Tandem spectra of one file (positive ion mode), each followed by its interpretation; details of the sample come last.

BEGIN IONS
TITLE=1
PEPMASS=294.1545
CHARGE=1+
276.143 999 C12H22NO6+ (H2O lost)
230.138 453 C11H20NO4+ (CH2O2 + H2O lost)
86.097 449 C5H12N+
81.070 319 C6H9+
258.133 286 C12H20NO5+ (2 H2O lost)
84.081 269 C5H10N+
67.055 258 C5H7+
95.086 247 C7H11+
159.027 232
69.070 220 C5H9+
120.081 200 C8H10N+
88.040 194 C3H6NO2+
132.102 183 C6H14NO2+
55.055 155 C4H7+
83.086 155 C6H11+
172.952 150
277.147 137
245.226 135
263.236 133
109.101 133 C8H13+
212.128 124 C11H18NO3+ (CH6O4 lost)
70.066 123 C4H8N+
END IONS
C12H24NO7+; most likely C12H23NO7 as [M+H]+. No structure assigned. Estimated probability 0.97. Observed at 26 s.

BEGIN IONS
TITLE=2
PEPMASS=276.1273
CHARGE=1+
276.126 999 C12H22NO4S+ (precursor)
120.081 391 C8H10N+
67.055 363 C5H7+
109.101 340 C8H13+
93.070 215 C7H9+
212.110 187 C11H18NOS+ (CH2O2 + H2O lost)
91.055 184 C7H7+
70.066 176 C4H8N+
173.117 172 C9H17O3+
258.115 164
86.006 161 C3H4NS+
79.055 160 C6H7+
132.011 155 C4H6NO2S+
69.070 150 C5H9+
154.122 149 C9H16NO+
95.086 148 C7H11+
56.050 143 C3H6N+
58.996 139 C2H3S+
105.070 138 C8H9+
81.070 136 C6H9+
230.120 125 C11H20NO2S+ (CH2O2 lost)
97.011 124 C5H5S+
END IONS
Composition C12H22NO4S+; not identified further. Likely class: Carboxylic acids and derivatives. Estimated probability 0.94. Observed at 138 s.
Structure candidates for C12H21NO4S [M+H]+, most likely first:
2-(7-carboxyheptyl)-1,3-thiazolidine-4-carboxylic acid, O=C(O)CCCCCCCC1NC(C(=O)O)CS1, p=41%
none of these, p=59%

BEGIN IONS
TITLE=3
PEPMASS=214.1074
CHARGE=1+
69.070 999 C5H9+
55.055 907 C4H7+
214.107 889 C10H16NO4+ (precursor)
83.086 687 C6H11+
88.076 656
95.086 613 C7H11+
81.070 592 C6H9+
57.071 527 C4H9+
67.055 494 C5H7+
70.066 482
97.101 424 C7H13+
129.070 416
91.055 416 C7H7+
93.070 381 C7H9+
131.086 349
117.070 339 C9H9+ (CH7NO4 lost)
81.034 328 C5H5O+
126.091 323
107.086 320 C8H11+
79.055 288 C6H7+
105.070 286 C8H9+
157.101 268
END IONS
Composition C10H16NO4+; not identified further. Estimated probability 0.94. Observed at 10 s.

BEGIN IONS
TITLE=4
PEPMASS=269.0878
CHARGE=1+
137.046 999 C5H5N4O+
136.062 471 C4H10NO4+
120.081 127 C8H10N+
172.952 104
81.070 101 C6H9+
120.045 97 C7H6NO+
70.066 82 C4H8N+
154.941 78
95.086 78 C7H11+
69.070 73 C5H9+
67.055 68 C5H7+
153.041 67 C5H5N4O2+
57.071 61 C4H9+
138.050 58
55.055 57 C4H7+
84.081 56 C5H10N+
83.086 52 C6H11+
250.880 51
110.071 48 C5H8N3+
86.097 46
71.086 46
93.070 43 C7H9+
END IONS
C10H13N4O5+; most likely C10H12N4O5 as [M+H]+. No structure assigned. Estimated probability 0.95. Observed at 40 s.
Structure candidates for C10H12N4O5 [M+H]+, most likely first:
Inosine, O=c1nc[nH]c2c1ncn2C1OC(CO)C(O)C1O, p=39%
Allopurinol riboside, OCC1OC(n2ncc3c(O)ncnc32)C(O)C1O, p=14%
none of these, p=47%

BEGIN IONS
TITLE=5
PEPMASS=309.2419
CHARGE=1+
81.070 999 C6H9+
95.086 786 C7H11+
67.055 739 C5H7+
69.070 620 C5H9+
57.071 511 C4H9+
83.086 446 C6H11+
79.055 433 C6H7+
55.055 428 C4H7+
109.101 365 C8H13+
97.102 344 C7H13+
93.070 336 C7H9+
71.086 334 C5H11+
105.070 277 C8H9+
107.086 272 C8H11+
91.054 230 C7H7+
121.101 210 C9H13+
277.215 185
123.117 184 C9H15+
133.101 176 C10H13+
111.117 163 C8H15+
85.102 162 C6H13+
135.116 143 C10H15+
END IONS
Composition C19H33O3+; not identified further. Estimated probability 1.00. Observed at 10 s.

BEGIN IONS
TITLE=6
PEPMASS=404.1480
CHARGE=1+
97.065 999 C6H9O+
76.022 917 C2H6NS+
179.048 680
308.090 456 C13H14N3O6+ (C3H12OS lost)
162.022 420 C5H8NO3S+
97.029 347 C5H5O2+
84.045 338 C4H6NO+
86.097 229 C5H12N+
116.017 198 C4H6NOS+
233.058 170
84.081 150 C5H10N+
130.050 148 C5H8NO3+
144.011 123 C5H6NO2S+
72.081 121 C4H10N+
95.086 99 C7H11+
142.032 66 C6H8NOS+
69.070 59 C5H9+
70.066 55 C4H8N+
67.055 55 C5H7+
79.055 54 C6H7+
58.996 50 C2H3S+
81.070 49 C6H9+
END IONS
C16H26N3O7S+; most likely C16H25N3O7S as [M+H]+. No structure assigned. Likely class: Carboxylic acids and derivatives. Estimated probability 0.93. Observed at 63 s.

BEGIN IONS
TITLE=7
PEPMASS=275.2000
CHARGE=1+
81.070 999 C6H9+
95.086 916 C7H11+
67.055 722 C5H7+
93.070 714 C7H9+
79.055 699 C6H7+
91.055 639 C7H7+
275.200 554 C18H27O2+ (precursor)
119.085 472 C9H11+
107.086 460 C8H11+
105.070 459 C8H9+
109.101 439 C8H13+
135.117 392 C10H15+
69.070 374 C5H9+
97.065 362 C6H9O+
55.055 361 C4H7+
149.132 342 C11H17+
133.101 326 C10H13+
121.101 322 C9H13+
147.116 320 C11H15+
131.086 319 C10H11+
57.071 309 C4H9+
123.117 268 C9H15+
END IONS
Composition C18H27O2+; not identified further. Likely class: Fatty Acyls. Estimated probability 1.00. Observed at 11 s.

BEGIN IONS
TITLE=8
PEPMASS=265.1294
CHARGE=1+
140.045 999 C5H6N3O2+
91.055 740 C7H7+
247.118 439 C12H15N4O2+ (H2O lost)
100.051 248 C3H6N3O+
81.070 199 C6H9+
95.086 196 C7H11+
67.055 164 C5H7+
265.130 135 C12H17N4O3+ (precursor)
69.070 127 C5H9+
109.101 123 C8H13+
84.081 119 C5H10N+
112.051 115 C4H6N3O+
263.237 113
84.056 100 C3H6N3+
93.070 98 C7H9+
115.087 98 C5H11N2O+
55.055 84 C4H7+
57.071 82 C4H9+
207.124 82 C10H15N4O+ (C2H2O2 lost)
83.086 78 C6H11+
121.101 78 C9H13+
107.086 65 C8H11+
END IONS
Formula C12H16N4O3 ([M+H]+), rings plus double bonds: 7. No structure assigned. Observed at 80 s.

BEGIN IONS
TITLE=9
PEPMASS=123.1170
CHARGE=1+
81.070 999 C6H9+ (C3H6 lost)
80.050 602
95.049 581
79.055 513 C6H7+ (C3H8 lost)
67.055 425 C5H7+ (C4H8 lost)
96.045 325
93.070 182 C7H9+ (C2H6 lost)
97.029 156
55.055 154 C4H7+ (C5H8 lost)
123.117 140 C9H15+ (precursor)
105.070 128
95.086 118 C7H11+ (C2H4 lost)
103.054 103
83.050 88
69.070 83 C5H9+ (C4H6 lost)
55.018 82
53.039 75 C4H5+ (C5H10 lost)
82.074 72
69.034 69
121.101 67
91.055 66
106.029 64
END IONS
Composition C9H15+; not identified further. Estimated probability 1.00. Observed at 11 s.

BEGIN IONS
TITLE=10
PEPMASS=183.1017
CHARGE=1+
95.086 999 C7H11+ (C3H4O3 lost)
67.055 994 C5H7+
81.070 974 C6H9+
69.070 790 C5H9+
55.055 725 C4H7+
93.070 721 C7H9+ (C3H6O3 lost)
79.055 640 C6H7+
181.122 520
107.086 499 C8H11+ (C2H4O3 lost)
71.050 460 C4H7O+
95.049 453 C6H7O+ (C4H8O2 lost)
121.101 440 C9H13+ (CH2O3 lost)
83.086 439 C6H11+
57.071 430 C4H9+
69.034 415 C4H5O+
154.086 405
109.101 402 C8H13+ (C2H2O3 lost)
91.054 394 C7H7+ (C3H8O3 lost)
83.050 380 C5H7O+
97.029 379 C5H5O2+ (C5H10O lost)
55.018 312 C3H3O+
70.066 286
END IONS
Precursor ion composition C10H15O3+; no structure assigned. Observed at 8 s.

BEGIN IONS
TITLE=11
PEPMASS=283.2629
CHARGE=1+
69.070 999 C5H9+
57.071 835 C4H9+
95.086 664 C7H11+
81.070 619 C6H9+
83.086 565 C6H11+
97.101 524 C7H13+
55.055 512 C4H7+
71.086 510 C5H11+
67.055 384 C5H7+
121.101 359 C9H13+
109.101 340 C8H13+
93.070 332 C7H9+
149.132 279 C11H17+
89.060 273
135.117 273 C10H15+
137.046 263
79.055 243 C6H7+
107.086 239 C8H11+
85.102 233 C6H13+
247.241 233 C18H31+ (2 H2O lost)
84.045 225
97.065 215 C6H9O+
END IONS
Level 4: C18H35O2+. Observed at 74 s.

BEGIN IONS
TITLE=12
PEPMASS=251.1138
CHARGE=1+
137.046 999 C5H5N4O+
251.113 464 C11H15N4O3+ (precursor)
70.066 136 C4H8N+
69.070 111 C5H9+
97.065 103 C6H9O+
81.070 87 C6H9+
86.097 71 C5H12N+
84.081 60 C5H10N+
67.055 58 C5H7+
95.086 55 C7H11+
138.049 47
136.061 44
72.081 43 C4H10N+
79.055 41 C6H7+
70.070 40
200.918 39
228.913 39
93.070 35
56.965 33
57.070 31
55.055 31
91.055 31
END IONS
Formula C11H14N4O3 ([M+H]+), rings plus double bonds: 7. No structure assigned. Observed at 120 s.

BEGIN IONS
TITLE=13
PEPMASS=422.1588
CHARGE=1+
97.065 999 C6H9O+
179.048 875
76.022 844 C2H6NS+
308.091 576 C10H18N3O6S+
162.022 450
84.081 422 C5H10N+
84.045 408 C4H6NO+
70.066 304 C4H8N+
116.017 284 C4H6NOS+
110.071 252 C5H8N3+
120.081 246 C8H10N+
130.050 202 C5H8NO3+
233.058 190
86.097 182 C5H12N+
144.011 158 C5H6NO2S+
129.102 153 C6H13N2O+
136.061 138 C4H10NO4+
166.085 133
69.070 130 C5H9+
79.055 124 C6H7+
288.941 121
72.081 110 C4H10N+
END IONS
C16H28N3O8S+; most likely C16H27N3O8S as [M+H]+. No structure assigned. Likely class: Carboxylic acids and derivatives. Estimated probability 0.82. Observed at 34 s.
Structure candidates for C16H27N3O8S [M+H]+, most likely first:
CCC(O)C(CC=O)SCC(NC(=O)CCC(N)C(=O)O)C(=O)NCC(=O)O (in silico), p=13%
none of these, p=87%

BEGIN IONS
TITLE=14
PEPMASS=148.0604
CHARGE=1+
84.045 999 C4H6NO+ (CH2O2 + H2O lost)
130.050 332 C5H8NO3+ (H2O lost)
102.055 186 C4H8NO2+ (CH2O2 lost)
56.050 180 C3H6N+ (C2H4O4 lost)
104.053 136
84.081 112
61.011 90
133.032 86
85.048 49
130.086 27
131.053 26
101.071 23
END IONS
glutamic acid, NC(CCC(=O)O)C(=O)O; C5H9NO4, [M+H]+. No standard was run. Estimated probability 0.98. Observed at 22 s.
Structure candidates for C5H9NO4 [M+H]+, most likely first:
glutamic acid, NC(CCC(=O)O)C(=O)O, p=98%
none of these, p=2%

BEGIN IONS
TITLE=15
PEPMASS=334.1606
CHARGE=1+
86.097 999 C5H12N+
84.045 637 C4H6NO+
60.045 380 C2H6NO+
84.081 370 C5H10N+
70.066 364 C4H8N+
268.890 338
130.050 308 C5H8NO3+
172.952 298
252.919 278
203.066 258 C7H11N2O5+
112.051 224 C4H6N3O+
115.050 210 C4H7N2O2+
154.941 193
157.061 188 C6H9N2O3+
132.102 187 C6H14NO2+
72.081 181 C4H10N+
81.070 166 C6H9+
152.057 162 C4H10NO5+
175.071 162 C6H11N2O4+
95.086 162 C7H11+
69.070 142 C5H9+
67.055 141 C5H7+
END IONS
C13H24N3O7+; most likely C13H23N3O7 as [M+H]+. No structure assigned. Estimated probability 0.92. Observed at 45 s.

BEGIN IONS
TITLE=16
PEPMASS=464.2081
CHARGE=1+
179.048 999 C5H11N2O3S+
76.022 975 C2H6NS+
139.112 845 C9H15O+
308.090 827 C10H18N3O6S+
70.066 646
162.022 528 C5H8NO3S+
86.097 421 C5H12N+
72.081 385
84.045 378 C4H6NO+
83.050 302 C5H7O+
84.081 246 C5H10N+
116.017 236 C4H6NOS+
130.050 223 C5H8NO3+
233.059 217
110.071 187
120.081 168
144.011 157
58.996 156
93.070 142
55.055 136
129.102 128
79.055 124
END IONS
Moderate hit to 4-hydroxynonenal glutathione, CCCCCC(O)C(CC=O)SCC(NC(=O)CCC(N)C(=O)O)C(=O)NCC(=O)O; C19H33N3O8S as [M+H]+. The formula is firmer than the structure. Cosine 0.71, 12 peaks. Observed at 139 s.

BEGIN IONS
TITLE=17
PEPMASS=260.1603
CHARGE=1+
86.097 999 C5H12N+
84.045 768 C4H6NO+
243.133 436
197.128 367 C10H17N2O2+ (CH5NO2 lost)
132.102 296 C6H14NO2+
242.150 273 C11H20N3O3+ (H2O lost)
98.984 268
84.081 261 C5H10N+
83.061 218 C4H7N2+
70.066 185 C4H8N+
238.935 173
236.940 141
72.081 110 C4H10N+
85.029 104 C4H5O2+
57.071 99 C4H9+
56.965 98
67.055 89 C5H7+
127.050 89 C5H7N2O2+
69.070 86 C5H9+
129.102 85 C6H13N2O+
91.054 77 C7H7+
172.952 75
END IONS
C11H22N3O4+; most likely C11H21N3O4 as [M+H]+. No structure assigned. Estimated probability 0.99. Observed at 44 s.

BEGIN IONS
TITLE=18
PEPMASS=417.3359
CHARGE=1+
95.086 999 C7H11+
81.070 865 C6H9+
109.101 651 C8H13+
69.070 500 C5H9+
67.055 445 C5H7+
149.023 434 C8H5O3+
57.070 415 C4H9+
107.086 395 C8H11+
55.055 367 C4H7+
71.086 366 C5H11+
83.086 328 C6H11+
97.101 326 C7H13+
123.117 323 C9H15+
93.070 321 C7H9+
105.070 256 C8H9+
121.101 255 C9H13+
147.117 207 C11H15+
119.085 199 C9H11+
85.102 124 C6H13+
135.116 122 C10H15+
79.055 118 C6H7+
398.343 116
END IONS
Composition C27H45O3+; not identified further. Estimated probability 1.00. Observed at 10 s.

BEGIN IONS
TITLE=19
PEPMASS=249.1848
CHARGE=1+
95.086 999 C7H11+
81.070 930 C6H9+
67.055 769 C5H7+
93.070 591 C7H9+
247.242 537
79.055 519 C6H7+
121.101 471 C9H13+
109.101 445 C8H13+
135.117 433 C10H15+
107.086 418 C8H11+
230.138 391
91.055 385 C7H7+
69.070 337 C5H9+
55.055 301 C4H7+
249.184 264 C16H25O2+ (precursor)
98.097 255
57.071 232 C4H9+
119.086 224 C9H11+
105.070 223 C8H9+
133.101 190 C10H13+
83.086 187 C6H11+
149.132 181 C11H17+
END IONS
Composition C16H25O2+; not identified further. Estimated probability 1.00. Observed at 9 s.

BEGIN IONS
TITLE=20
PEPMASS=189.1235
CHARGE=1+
86.097 999 C5H12N+
72.081 336 C4H10N+
142.122 315
84.081 298 C5H10N+
156.040 251
130.050 206 C5H8NO3+ (C3H9N lost)
70.066 198 C4H8N+
84.045 173 C4H6NO+
130.086 129 C6H12NO2+ (C2H5NO lost)
118.086 106 C5H12NO2+ (C3H5NO lost)
56.050 105 C3H6N+
69.070 96 C5H9+
113.035 93
91.054 80 C7H7+ (CH10N2O3 lost)
144.102 78 C7H14NO2+ (CH3NO lost)
55.055 74 C4H7+
56.965 73
105.070 69
102.055 67 C4H8NO2+ (C4H9NO lost)
100.076 67 C5H10NO+ (C3H7NO2 lost)
67.055 63 C5H7+
86.060 60 C4H8NO+
END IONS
C8H17N2O3+; most likely C8H16N2O3 as [M+H]+. No structure assigned. Estimated probability 0.91. Observed at 27 s.

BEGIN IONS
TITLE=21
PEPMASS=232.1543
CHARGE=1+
85.029 999 C4H5O2+
232.154 350 C11H22NO4+ (precursor)
173.081 109 C8H13O4+ (C3H9N lost)
60.081 87 C3H10N+
86.097 68
86.032 42
84.960 29
72.081 28
84.081 24
70.066 22
71.050 21 C4H7O+
144.102 21 C7H14NO2+ (C4H8O2 lost)
END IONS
[M+H]+ of CAR 4:0, C11H21NO4; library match, given at the level the spectrum supports. Branching and the place of the chain on the backbone are not determined. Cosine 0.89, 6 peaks. Observed at 67 s.

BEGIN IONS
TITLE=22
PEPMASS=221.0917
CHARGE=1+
175.086 999 C10H11N2O+ (CH2O2 lost)
158.060 731 C10H8NO+ (CH5NO2 lost)
130.065 543 C9H8N+ (C2H5NO3 lost)
120.081 372 C8H10N+
132.044 343 C8H6NO+ (C3H7NO2 lost)
85.029 319 C4H5O2+
157.076 308 C10H9N2+ (CH2O2 + H2O lost)
221.092 304 C11H13N2O3+ (precursor)
91.055 275 C7H7+
172.952 245
197.951 234
58.066 231 C3H8N+
86.097 230
119.049 222 C8H7O+
70.066 217 C4H8N+
74.061 198 C3H8NO+
72.081 182
178.123 173
198.969 171
86.032 167
203.082 156 C11H11N2O2+ (H2O lost)
135.044 156 C8H7O2+ (C3H6N2O lost)
END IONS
C11H13N2O3+; most likely C11H12N2O3 as [M+H]+. No structure assigned. Estimated probability 0.95. Observed at 30 s.
Structure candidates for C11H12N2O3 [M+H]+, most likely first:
Oxindolylalanine, NC(CC1C(=O)Nc2ccccc21)C(=O)O, p=41%
O=C(O)C1CC2c3ccccc3NOC2N1, p=4%
O=C(O)C1CC2(O)c3ccccc3NC2N1, p=4%
NC1CC2(O)C(O)c3ccccc3N2C1=O (in silico), p=3%
none of these, p=48%

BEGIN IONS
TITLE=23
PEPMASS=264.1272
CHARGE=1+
200.128 999 C10H18NO3+ (CH4OS lost)
166.053 621 C5H12NO3S+ (C6H10O lost)
74.024 493 C2H4NO2+
56.050 445 C3H6N+
154.122 413 C9H16NO+
120.081 254 C8H10N+
81.070 236 C6H9+
91.055 223 C7H7+
67.055 219 C5H7+
72.081 214 C4H10N+
264.125 212 C11H22NO4S+ (precursor)
95.086 212 C7H11+
79.055 204 C6H7+
75.027 199
70.066 199 C4H8N+
93.070 171 C7H9+
55.055 168 C4H7+
105.070 165 C8H9+
85.029 164 C4H5O2+
71.086 158 C5H11+
84.081 146 C5H10N+
149.026 144 C5H9O3S+
END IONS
C11H22NO4S+; most likely C11H21NO4S as [M+H]+. No structure assigned. Estimated probability 0.90. Observed at 139 s.

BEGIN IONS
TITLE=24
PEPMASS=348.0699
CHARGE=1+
136.062 999
152.056 172
348.067 163
85.029 61 C4H5O2+
97.029 55 C5H5O2+
98.984 47 H4O4P+
137.066 47
137.046 39
268.890 37
164.994 31
84.081 28
70.066 23
69.034 22
81.034 22
END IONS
C10H14N5O7P, [M+H]+: 3'-AMP or an isomer (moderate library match). Nc1ncnc2c1ncn2C1OC(CO)C(OP(=O)(O)O)C1O Ambiguous: adenosine 5'-monophosphate (Nc1ncnc2c1ncn2C1OC(COP(=O)(O)O)C(O)C1O) fits too. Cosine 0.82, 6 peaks. Observed at 23 s.

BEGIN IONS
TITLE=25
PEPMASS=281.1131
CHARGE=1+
120.081 999 C8H10N+
166.086 463 C9H12NO2+
149.023 337 C8H5O3+
81.070 304 C6H9+
88.040 296 C3H6NO2+
95.086 295 C7H11+
67.055 245 C5H7+
69.070 235 C5H9+
55.055 214 C4H7+
91.055 210 C7H7+
235.107 206 C12H15N2O3+ (CH2O2 lost)
57.071 184 C4H9+
83.086 183 C6H11+
109.102 157 C8H13+
200.070 147 C12H10NO2+ (CH7NO3 lost)
79.055 146 C6H7+
97.101 146 C7H13+
71.086 139 C5H11+
246.076 133 C13H12NO4+ (H2O + NH3 lost)
175.087 122 C10H11N2O+
281.114 104 C13H17N2O5+ (precursor)
93.070 104 C7H9+
END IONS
[M+H]+ of C13H16N2O5: Asp-Phe, NC(CC(=O)O)C(=O)NC(Cc1ccccc1)C(=O)O, or an isomer much like it. Estimated probability 1.00. Observed at 87 s.
Structure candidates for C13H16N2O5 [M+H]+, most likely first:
Asp-Phe, NC(CC(=O)O)C(=O)NC(Cc1ccccc1)C(=O)O, p=100%
none of these, p=0%

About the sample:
Sample origin: Mus musculus
Acquired on: Q Exactive Plus
Material: oesophagus
Time: 17 days after infection
Method: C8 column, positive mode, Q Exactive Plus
Strain: C3H/HeJ
Health: acute Chagas disease
Treatment: infected, benznidazole
Project: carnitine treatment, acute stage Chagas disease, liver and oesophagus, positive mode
